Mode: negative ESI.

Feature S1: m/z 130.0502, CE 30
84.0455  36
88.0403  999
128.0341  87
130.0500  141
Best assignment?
The ion is C5H8NO3-. Likely class: Carboxylic acids and derivatives. tR 7.0 min.
Peaks:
  m/z 88.0403 C3H6NO2- (C2H2O lost)
  m/z 130.0500 C5H8NO3- precursor

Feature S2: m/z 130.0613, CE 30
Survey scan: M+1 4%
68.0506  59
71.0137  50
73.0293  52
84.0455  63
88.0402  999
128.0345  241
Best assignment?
Ion C4H8N3O2-, likely [M-H]- of C4H9N3O2; structure open. tR 7.0 min.
Peaks:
  m/z 71.0137 C3H3O2- (CH5N3 lost)
  m/z 73.0293 C3H5O2- (CH3N3 lost)
  m/z 88.0402 C3H6NO2- (CH2N2 lost)
Structure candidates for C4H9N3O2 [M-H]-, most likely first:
  Creatine, CN(CC(=O)O)C(=N)N: 30%
  2-carbamimidamidopropanoic acid, CC(NC(=N)N)C(=O)O: 8%
  other: 62%

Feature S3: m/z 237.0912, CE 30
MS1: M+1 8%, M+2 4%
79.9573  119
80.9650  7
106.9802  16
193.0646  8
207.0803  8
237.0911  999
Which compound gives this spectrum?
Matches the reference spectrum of 4-(2-Hydroxyethyl)-1-piperazineethanesulfonic acid. Formula C8H18N2O4S, ion [M-H]-, structure O=S(=O)([O-])CCN1CC[NH+](CCO)CC1. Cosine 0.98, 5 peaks. tR 7.1 min.
Peaks:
  m/z 80.9650 HO3S-
  m/z 106.9802 C2H3O3S-
  m/z 193.0646 C6H13N2O3S- (C2H4O lost)
  m/z 207.0803 C7H15N2O3S- (CH2O lost)
  m/z 237.0911 C8H17N2O4S- precursor

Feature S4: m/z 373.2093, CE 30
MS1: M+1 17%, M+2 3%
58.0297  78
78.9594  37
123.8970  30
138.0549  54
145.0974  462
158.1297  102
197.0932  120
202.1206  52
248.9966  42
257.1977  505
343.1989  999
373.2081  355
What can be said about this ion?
Ion C16H29N4O6-, likely [M-H]- of C16H30N4O6; structure open. tR 7.1 min.
Peaks:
  m/z 58.0297 C2H4NO-
  m/z 138.0549 C7H8NO2-
  m/z 145.0974 C6H13N2O2-
  m/z 158.1297 C7H16N3O-
  m/z 197.0932 C9H13N2O3-
  m/z 257.1977 C12H25N4O2-
  m/z 343.1989 C15H27N4O5- (CH2O lost)
  m/z 373.2081 C16H29N4O6- precursor
Structure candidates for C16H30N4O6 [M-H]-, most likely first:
  CC(=O)NC(C(=O)NC(CO)C(=O)NC(CCCCN)C(=O)O)C(C)C (in silico): 17%
  other: 83%

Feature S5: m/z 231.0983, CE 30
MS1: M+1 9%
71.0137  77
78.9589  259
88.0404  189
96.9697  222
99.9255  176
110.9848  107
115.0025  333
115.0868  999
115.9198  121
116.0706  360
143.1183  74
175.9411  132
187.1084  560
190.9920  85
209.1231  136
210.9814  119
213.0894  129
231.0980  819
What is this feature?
The ion is C9H15N2O5-. tR 7.3 min.
Peaks:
  m/z 71.0137 C3H3O2-
  m/z 88.0404 C3H6NO2-
  m/z 115.0025 C4H3O4-
  m/z 115.0868 C5H11N2O-
  m/z 116.0706 C5H10NO2-
  m/z 143.1183 C7H15N2O- (C2O4 lost)
  m/z 187.1084 C8H15N2O3- (CO2 lost)
  m/z 231.0980 C9H15N2O5- precursor

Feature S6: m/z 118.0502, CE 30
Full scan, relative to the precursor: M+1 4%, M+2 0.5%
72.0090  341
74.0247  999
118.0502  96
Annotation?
threonine, CC(O)C(N)C(=O)O; C4H9NO3, [M-H]-. No standard was run. tR 7.3 min.
Peaks:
  m/z 72.0090 C2H2NO2- (C2H6O lost)
  m/z 74.0247 C2H4NO2- glycinate
  m/z 118.0502 C4H8NO3- precursor
Structure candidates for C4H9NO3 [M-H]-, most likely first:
  threonine, CC(O)C(N)C(=O)O: 93%
  other: 7%

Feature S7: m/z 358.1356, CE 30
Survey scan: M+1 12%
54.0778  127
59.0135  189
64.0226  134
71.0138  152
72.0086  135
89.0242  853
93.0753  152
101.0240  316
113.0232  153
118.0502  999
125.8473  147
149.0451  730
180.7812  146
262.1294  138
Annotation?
The ion is C12H24NO11-. tR 7.4 min.
Peaks:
  m/z 59.0135 C2H3O2-
  m/z 71.0138 C3H3O2-
  m/z 72.0086 C2H2NO2-
  m/z 89.0242 C3H5O3-
  m/z 101.0240 C4H5O3-
  m/z 113.0232 C5H5O3-
  m/z 118.0502 C4H8NO3-
  m/z 149.0451 C5H9O5-
  m/z 262.1294 C11H20NO6- (CH4O5 lost)

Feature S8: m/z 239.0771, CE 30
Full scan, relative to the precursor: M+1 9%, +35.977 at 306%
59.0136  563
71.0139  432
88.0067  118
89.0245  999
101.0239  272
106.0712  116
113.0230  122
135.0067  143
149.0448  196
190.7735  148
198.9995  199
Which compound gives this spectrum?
The ion is C8H15O8-. tR 7.4 min.
Peaks:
  m/z 59.0136 C2H3O2-
  m/z 71.0139 C3H3O2-
  m/z 89.0245 C3H5O3-
  m/z 101.0239 C4H5O3-
  m/z 113.0230 C5H5O3-
  m/z 149.0448 C5H9O5- (C3H6O3 lost)
Structure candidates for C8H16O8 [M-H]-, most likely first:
  2-(2,2-dihydroxyethoxy)-6-(hydroxymethyl)oxane-3,4,5-triol, OCC1OC(OCC(O)O)C(O)C(O)C1O: 10%
  glycero-galacto-Octulose, OCC(O)C1OC(O)(CO)C(O)C(O)C1O: 6%
  2-(1,2-dihydroxyethoxy)-6-(hydroxymethyl)oxane-3,4,5-triol, OCC(O)OC1OC(CO)C(O)C(O)C1O: 5%
  6-(1,2,3-trihydroxypropyl)oxane-2,3,4,5-tetrol, OCC(O)C(O)C1OC(O)C(O)C(O)C1O: 4%
  other: 75%

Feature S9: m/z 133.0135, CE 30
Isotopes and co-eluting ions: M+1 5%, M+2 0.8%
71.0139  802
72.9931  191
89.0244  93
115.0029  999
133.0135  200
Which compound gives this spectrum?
The ion is C4H5O5-. Likely class: Hydroxy acids and derivatives. tR 7.4 min.
Peaks:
  m/z 71.0139 C3H3O2- (CH2O3 lost)
  m/z 72.9931 C2HO3- (C2H4O2 lost)
  m/z 89.0244 C3H5O3- (CO2 lost)
  m/z 115.0029 C4H3O4- (H2O lost)
  m/z 133.0135 C4H5O5- precursor

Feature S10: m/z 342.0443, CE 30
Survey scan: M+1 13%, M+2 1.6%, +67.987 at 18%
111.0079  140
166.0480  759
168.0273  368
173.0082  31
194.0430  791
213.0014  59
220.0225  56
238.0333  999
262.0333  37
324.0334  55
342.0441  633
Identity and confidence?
Ion C11H13NNaO10-, likely [M+Na-2H]- of C11H15NO10; structure open. This ion alone may not settle the call. tR 7.5 min.
Peaks:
  m/z 111.0079 C5H3O3-
  m/z 166.0480 C6H9NNaO3-
  m/z 168.0273 C5H7NNaO4-
  m/z 194.0430 C7H9NNaO4-
  m/z 213.0014 C6H6NaO7-
  m/z 324.0334 C11H11NNaO9- (H2O lost)
  m/z 342.0441 C11H13NNaO10- precursor

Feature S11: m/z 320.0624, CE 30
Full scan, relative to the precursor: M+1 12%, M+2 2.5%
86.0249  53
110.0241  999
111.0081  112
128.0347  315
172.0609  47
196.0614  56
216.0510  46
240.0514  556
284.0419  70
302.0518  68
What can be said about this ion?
Ion C11H14NO10-, likely [M-H]- of C11H15NO10; structure open. Likely class: Carboxylic acids and derivatives. tR 7.5 min.
Peaks:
  m/z 86.0249 C3H4NO2-
  m/z 110.0241 C5H4NO2-
  m/z 111.0081 C5H3O3-
  m/z 128.0347 C5H6NO3-
  m/z 172.0609 C7H10NO4-
  m/z 196.0614 C9H10NO4-
  m/z 216.0510 C8H10NO6-
  m/z 240.0514 C10H10NO6- (CH4O4 lost)
  m/z 284.0419 C11H10NO8- (2 H2O lost)
  m/z 302.0518 C11H12NO9- (H2O lost)
Structure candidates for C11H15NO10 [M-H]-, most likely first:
  O=C(O)CCC(NC(=O)CC(O)(CC(=O)O)C(=O)O)C(=O)O: 47%
  O=C(O)CCC(NC(=O)C(O)(CC(=O)O)CC(=O)O)C(=O)O: 30%
  other: 23%

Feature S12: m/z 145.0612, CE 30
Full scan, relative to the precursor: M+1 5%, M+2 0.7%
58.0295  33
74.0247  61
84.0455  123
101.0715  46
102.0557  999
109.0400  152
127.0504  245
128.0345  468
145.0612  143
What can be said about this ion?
Level 2: Glutamine | C5H10N2O3 | [M-H]- | C(=O)(O)C(N)CCC(N)=O. tR 7.8 min.
Peaks:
  m/z 58.0295 C2H4NO- (C3H5NO2 lost)
  m/z 74.0247 C2H4NO2- glycinate
  m/z 84.0455 C4H6NO- (CH3NO2 lost)
  m/z 101.0715 C4H9N2O- (CO2 lost)
  m/z 102.0557 C4H8NO2- (HNCO lost)
  m/z 109.0400 C5H5N2O- (2 H2O lost)
  m/z 127.0504 C5H7N2O2- (H2O lost)
  m/z 128.0345 C5H6NO3- (NH3 lost)
  m/z 145.0612 C5H9N2O3- precursor

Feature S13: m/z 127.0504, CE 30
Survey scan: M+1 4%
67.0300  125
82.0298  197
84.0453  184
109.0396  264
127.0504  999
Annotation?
The ion is C5H7N2O2-. tR 7.8 min.
Peaks:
  m/z 67.0300 C3H3N2- (C2H4O2 lost)
  m/z 82.0298 C4H4NO- (CH3NO lost)
  m/z 84.0453 C4H6NO- (HNCO lost)
  m/z 109.0396 C5H5N2O- (H2O lost)
  m/z 127.0504 C5H7N2O2- precursor

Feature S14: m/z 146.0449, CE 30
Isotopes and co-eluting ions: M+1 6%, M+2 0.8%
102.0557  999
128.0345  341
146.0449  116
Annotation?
glutamic acid, NC(CCC(=O)O)C(=O)O; C5H9NO4, [M-H]-. No standard was run. Likely class: Carboxylic acids and derivatives. tR 7.8 min.
Peaks:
  m/z 102.0557 C4H8NO2- (CO2 lost)
  m/z 128.0345 C5H6NO3- (H2O lost)
  m/z 146.0449 C5H8NO4- precursor
Structure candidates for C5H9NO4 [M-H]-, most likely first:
  glutamic acid, NC(CCC(=O)O)C(=O)O: 96%
  other: 4%

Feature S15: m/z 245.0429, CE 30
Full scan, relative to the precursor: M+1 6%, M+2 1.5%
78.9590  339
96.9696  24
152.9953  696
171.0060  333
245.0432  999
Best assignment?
The ion is C6H14O8P-. tR 7.9 min.
Peaks:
  m/z 78.9590 O3P-
  m/z 152.9953 C3H6O5P- (C3H8O3 lost)
  m/z 171.0060 C3H8O6P- (C3H6O2 lost)
  m/z 245.0432 C6H14O8P- precursor

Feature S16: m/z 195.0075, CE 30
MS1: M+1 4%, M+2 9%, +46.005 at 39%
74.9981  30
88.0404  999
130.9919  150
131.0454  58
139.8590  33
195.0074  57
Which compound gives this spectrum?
Level 4: C4H8N2O5S | [M-H]-. tR 8.0 min.
Peaks:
  m/z 88.0404 C3H6NO2-
  m/z 130.9919 C3H3N2O2S- (CH2O2 + H2O lost)
  m/z 131.0454 C4H7N2O3- (O2S lost)
  m/z 195.0074 C4H7N2O5S- precursor

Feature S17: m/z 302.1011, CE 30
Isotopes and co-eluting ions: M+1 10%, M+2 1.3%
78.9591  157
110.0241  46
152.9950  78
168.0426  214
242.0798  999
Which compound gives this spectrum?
The ion is C9H21NO8P-. tR 8.0 min.
Peaks:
  m/z 78.9591 O3P-
  m/z 110.0241 C5H4NO2-
  m/z 152.9950 C3H6O5P-
  m/z 168.0426 C4H11NO4P-
  m/z 242.0798 C7H17NO6P- (C2H4O2 lost)
Structure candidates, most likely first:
  Glycero-3-phosphocholine, C[N+](C)(C)CCOP(=O)([O-])OCC(O)CO as [M+HCOO]-: 28%
  CN(C)CCOP(=O)(O)OCC(O)CO as [M+CH3COO]-: 9%
  beta-glycerylphosphocholine, C[N+](C)(C)CCOP(=O)([O-])OC(CO)CO as [M+HCOO]-: 5%
  other: 58%

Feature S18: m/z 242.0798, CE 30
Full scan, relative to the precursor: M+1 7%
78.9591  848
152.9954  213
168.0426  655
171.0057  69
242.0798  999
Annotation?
The ion is C7H17NO6P-. tR 8.0 min.
Peaks:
  m/z 78.9591 O3P-
  m/z 152.9954 C3H6O5P- (C4H11NO lost)
  m/z 168.0426 C4H11NO4P- (C3H6O2 lost)
  m/z 171.0057 C3H8O6P- (C4H9N lost)
  m/z 242.0798 C7H17NO6P- precursor

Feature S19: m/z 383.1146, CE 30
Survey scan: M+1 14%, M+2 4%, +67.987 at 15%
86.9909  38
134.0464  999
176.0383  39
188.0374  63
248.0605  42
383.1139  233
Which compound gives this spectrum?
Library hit: S-adenosylhomocysteine; C14H20N6O5S; [M-H]-; Nc1ncnc2c1ncn2C1OC(CSCCC(N)C(=O)O)C(O)C1O. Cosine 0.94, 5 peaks. tR 8.1 min.
Peaks:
  m/z 86.9909 C3H3OS-
  m/z 176.0383 C6H10NO3S-
  m/z 188.0374 C7H10NO3S-
  m/z 383.1139 C14H19N6O5S- precursor

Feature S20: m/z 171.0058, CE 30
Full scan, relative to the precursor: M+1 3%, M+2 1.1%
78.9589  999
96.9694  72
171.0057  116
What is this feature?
Ion C3H8O6P-, likely [M-H]- of C3H9O6P; structure open. tR 8.2 min.
Peaks:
  m/z 78.9589 O3P- (C3H8O3 lost)
  m/z 96.9694 H2O4P- (C3H6O2 lost)
  m/z 171.0057 C3H8O6P- precursor
Structure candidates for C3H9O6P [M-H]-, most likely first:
  Glycerol 3-phosphate, O=P(O)(O)OCC(O)CO: 48%
  Glycerol 2-phosphate, O=P(O)(O)OC(CO)CO: 23%
  other: 29%

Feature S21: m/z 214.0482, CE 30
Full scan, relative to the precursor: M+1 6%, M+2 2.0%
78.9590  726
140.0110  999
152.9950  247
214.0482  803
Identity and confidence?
The ion is C5H13NO6P-. tR 8.2 min.
Peaks:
  m/z 78.9590 O3P-
  m/z 140.0110 C2H7NO4P- (C3H6O2 lost)
  m/z 152.9950 C3H6O5P- (C2H7NO lost)
  m/z 214.0482 C5H13NO6P- precursor

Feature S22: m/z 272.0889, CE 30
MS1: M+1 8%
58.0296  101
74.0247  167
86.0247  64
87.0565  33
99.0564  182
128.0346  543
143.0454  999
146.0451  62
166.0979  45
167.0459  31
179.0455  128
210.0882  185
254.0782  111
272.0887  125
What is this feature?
The ion is C10H14N3O6-. tR 8.3 min.
Peaks:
  m/z 58.0296 C2H4NO-
  m/z 74.0247 C2H4NO2-
  m/z 86.0247 C3H4NO2-
  m/z 99.0564 C4H7N2O-
  m/z 128.0346 C5H6NO3-
  m/z 143.0454 C5H7N2O3-
  m/z 146.0451 C5H8NO4-
  m/z 166.0979 C8H12N3O-
  m/z 179.0455 C8H7N2O3- (C2H7NO3 lost)
  m/z 210.0882 C9H12N3O3- (CH2O3 lost)
  m/z 254.0782 C10H12N3O5- (H2O lost)
  m/z 272.0887 C10H14N3O6- precursor

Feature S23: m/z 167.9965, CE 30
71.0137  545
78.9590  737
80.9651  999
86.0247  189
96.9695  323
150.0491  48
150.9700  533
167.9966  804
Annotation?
cysteic acid, NC(CS(=O)(=O)O)C(=O)O; C3H7NO5S, [M-H]-. No standard was run. Likely class: Carboxylic acids and derivatives. tR 8.3 min.
Peaks:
  m/z 71.0137 C3H3O2- (H3NO3S lost)
  m/z 80.9651 HO3S- (C3H5NO2 lost)
  m/z 86.0247 C3H4NO2- (H2O3S lost)
  m/z 150.9700 C3H3O5S- (NH3 lost)
  m/z 167.9966 C3H6NO5S- precursor
Structure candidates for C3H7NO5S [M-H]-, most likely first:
  cysteic acid, NC(CS(=O)(=O)O)C(=O)O: 98%
  other: 2%

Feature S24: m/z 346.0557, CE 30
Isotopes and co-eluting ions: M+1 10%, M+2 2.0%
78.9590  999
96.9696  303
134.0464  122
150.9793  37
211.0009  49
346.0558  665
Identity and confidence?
adenosine 5'-monophosphate, C10H14N5O7P, [M-H]-, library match (level 2). SMILES Nc1ncnc2c1ncn2C1OC(COP(=O)(O)O)C(O)C1O Ambiguous: 3'-AMP (Nc1ncnc2c1ncn2C1OC(CO)C(OP(=O)(O)O)C1O) fits too. tR 8.3 min.
Peaks:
  m/z 78.9590 O3P-
  m/z 96.9696 H2O4P-
  m/z 150.9793 C3H4O5P-
  m/z 346.0558 C10H13N5O7P- precursor

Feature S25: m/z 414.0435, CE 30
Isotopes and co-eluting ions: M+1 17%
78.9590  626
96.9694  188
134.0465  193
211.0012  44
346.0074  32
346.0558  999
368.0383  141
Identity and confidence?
The ion is C11H14N5NaO9P-. This ion alone may not settle the call. tR 8.4 min.
Peaks:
  m/z 78.9590 O3P-
  m/z 96.9694 H2O4P-
  m/z 346.0558 C10H13N5O7P- (CHNaO2 lost)
  m/z 368.0383 C10H12N5NaO7P- (CH2O2 lost)

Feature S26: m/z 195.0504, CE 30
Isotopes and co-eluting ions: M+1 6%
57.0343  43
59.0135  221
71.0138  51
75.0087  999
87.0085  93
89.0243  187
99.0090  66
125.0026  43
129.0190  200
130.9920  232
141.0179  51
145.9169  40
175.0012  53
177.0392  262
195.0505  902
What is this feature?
Level 3: C6H12O7 | [M-H]- | Gluconic acid or isomer | C(=O)(O)C(O)C(O)C(O)C(O)CO. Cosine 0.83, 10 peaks. tR 8.4 min.
Peaks:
  m/z 57.0343 C3H5O-
  m/z 59.0135 C2H3O2-
  m/z 71.0138 C3H3O2-
  m/z 75.0087 C2H3O3-
  m/z 87.0085 C3H3O3-
  m/z 89.0243 C3H5O3-
  m/z 99.0090 C4H3O3- (C2H8O4 lost)
  m/z 129.0190 C5H5O4- (CH6O3 lost)
  m/z 177.0392 C6H9O6- (H2O lost)
  m/z 195.0505 C6H11O7- precursor

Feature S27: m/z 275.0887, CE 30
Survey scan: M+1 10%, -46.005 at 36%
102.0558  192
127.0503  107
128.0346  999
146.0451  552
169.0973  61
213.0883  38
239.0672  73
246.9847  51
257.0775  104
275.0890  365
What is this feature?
The ion is C10H15N2O7-. tR 8.4 min.
Peaks:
  m/z 102.0558 C4H8NO2-
  m/z 127.0503 C5H7N2O2-
  m/z 128.0346 C5H6NO3-
  m/z 146.0451 C5H8NO4-
  m/z 169.0973 C8H13N2O2-
  m/z 239.0672 C10H11N2O5- (2 H2O lost)
  m/z 257.0775 C10H13N2O6- (H2O lost)
  m/z 275.0890 C10H15N2O7- precursor

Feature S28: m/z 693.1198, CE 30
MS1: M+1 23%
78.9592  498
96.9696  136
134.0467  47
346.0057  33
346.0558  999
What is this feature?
The ion is C20H27N10O14P2-. tR 8.4 min.
Peaks:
  m/z 78.9592 O3P-
  m/z 96.9696 H2O4P-

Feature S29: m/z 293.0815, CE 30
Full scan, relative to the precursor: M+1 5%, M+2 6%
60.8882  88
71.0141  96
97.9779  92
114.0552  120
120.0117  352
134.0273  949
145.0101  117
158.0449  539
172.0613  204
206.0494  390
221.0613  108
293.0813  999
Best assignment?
The ion is C10H17N2O6S-. Likely class: Carboxylic acids and derivatives. tR 8.4 min.
Peaks:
  m/z 71.0141 C3H3O2-
  m/z 114.0552 C5H8NO2-
  m/z 120.0117 C3H6NO2S-
  m/z 134.0273 C4H8NO2S-
  m/z 145.0101 C9H5S-
  m/z 158.0449 C6H8NO4-
  m/z 172.0613 C7H10NO4-
  m/z 206.0494 C7H12NO4S- (C3H5NO2 lost)
  m/z 221.0613 C7H13N2O4S- (C3H4O2 lost)
  m/z 293.0813 C10H17N2O6S- precursor

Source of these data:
Instrument: Thermo Q Exactive HF hybrid Orbitrap
Study design: HEK293T cells transfected with GFP or SCCPDH-Myc were treated with DMSO or the CF corrector VX-445 to probe the off-target SCCPDH. Untargeted metabolomics tests whether SCCPDH overexpression alters amino acid metabolism and whether VX-445 gives opposite changes.
Run type: pooled QC
Sample: material: HEK cells; chromatography: HILIC; XBridge BEH Amide (100 x 2.1mm,2.5um)
Title: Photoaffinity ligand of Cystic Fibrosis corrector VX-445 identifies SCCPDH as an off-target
